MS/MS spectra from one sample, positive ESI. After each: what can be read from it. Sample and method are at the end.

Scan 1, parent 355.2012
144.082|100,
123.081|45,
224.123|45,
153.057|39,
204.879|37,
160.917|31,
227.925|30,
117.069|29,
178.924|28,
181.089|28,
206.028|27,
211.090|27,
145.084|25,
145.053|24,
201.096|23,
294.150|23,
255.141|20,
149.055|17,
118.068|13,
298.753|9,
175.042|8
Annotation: Composition C21H27N2O3+; not identified further. Estimated probability 0.93. RT = 3.6 min

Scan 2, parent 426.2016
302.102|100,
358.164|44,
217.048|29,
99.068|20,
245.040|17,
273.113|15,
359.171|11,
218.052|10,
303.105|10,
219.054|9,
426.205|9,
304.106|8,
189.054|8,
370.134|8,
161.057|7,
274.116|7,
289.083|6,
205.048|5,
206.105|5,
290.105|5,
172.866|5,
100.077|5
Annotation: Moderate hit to 3-{3-[2-({4,8,8-trimethyl-2-oxo-9H,10H-pyrano[2,3-h]chromen-5-yl}oxy)acetamido]propyl}imidazol-1-ium, C(=O)(COc1cc2c(c3oc(=O)cc(C)c13)CCC(C)(C)O2)NCCCn1ccnc1; C23H27N3O5 as [M+H]+. The formula is firmer than the structure. RT = 3.8 min

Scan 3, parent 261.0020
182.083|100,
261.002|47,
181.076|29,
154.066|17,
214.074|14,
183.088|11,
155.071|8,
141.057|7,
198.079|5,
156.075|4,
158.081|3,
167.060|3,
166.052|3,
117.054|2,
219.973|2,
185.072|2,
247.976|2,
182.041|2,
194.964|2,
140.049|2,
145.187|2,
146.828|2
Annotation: Ion C12H10BrN2+, likely [M+H]+ of C12H9BrN2; structure open. Likely class: Harmala alkaloids. Estimated probability 0.96. RT = 3.8 min.
Candidates for C12H9BrN2 [M+H]+, with the chance of each: 7-bromo-1-methyl-9H-pyrido[3,4-b]indole, Cc1nccc2c1[nH]c1cc(Br)ccc12 0.36; 6-bromo-1-methyl-9H-pyrido[3,4-b]indole, Cc1nccc2c1[nH]c1ccc(Br)cc12 0.13; other 0.51

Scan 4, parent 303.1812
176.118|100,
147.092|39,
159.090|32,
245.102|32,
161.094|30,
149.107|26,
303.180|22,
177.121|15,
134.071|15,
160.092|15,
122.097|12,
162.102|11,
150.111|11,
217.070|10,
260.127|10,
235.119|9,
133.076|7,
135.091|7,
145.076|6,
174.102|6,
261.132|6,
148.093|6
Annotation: Composition C16H23N4O2+; not identified further. Estimated probability 0.96. RT = 3.8 min

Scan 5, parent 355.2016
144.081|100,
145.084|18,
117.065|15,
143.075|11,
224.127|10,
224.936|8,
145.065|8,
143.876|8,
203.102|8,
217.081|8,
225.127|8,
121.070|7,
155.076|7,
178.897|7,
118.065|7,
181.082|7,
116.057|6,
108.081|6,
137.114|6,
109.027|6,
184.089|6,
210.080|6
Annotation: Composition C21H27N2O3+; not identified further. Likely class: Indoles and derivatives. Estimated probability 0.98. RT = 3.9 min

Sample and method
Instrument: maXis
Study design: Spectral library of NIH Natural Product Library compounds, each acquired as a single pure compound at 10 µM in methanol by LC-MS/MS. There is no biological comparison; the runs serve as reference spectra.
Preparation in this study: Compounds diluted from 10 mM DMSO stock to 10 µM in methanol; Kinetex C18 column, 7 min water-acetonitrile gradient with 0.1% formic acid; maXis qTOF, positive ESI, data-dependent MS/MS.
This injection: run type: standard; method: Bruker maXis qTOF, positive ESI, C18 reversed phase LC-MS/MS; material: natural product library compound MLS000877015
Project: NIH Natural Products Library
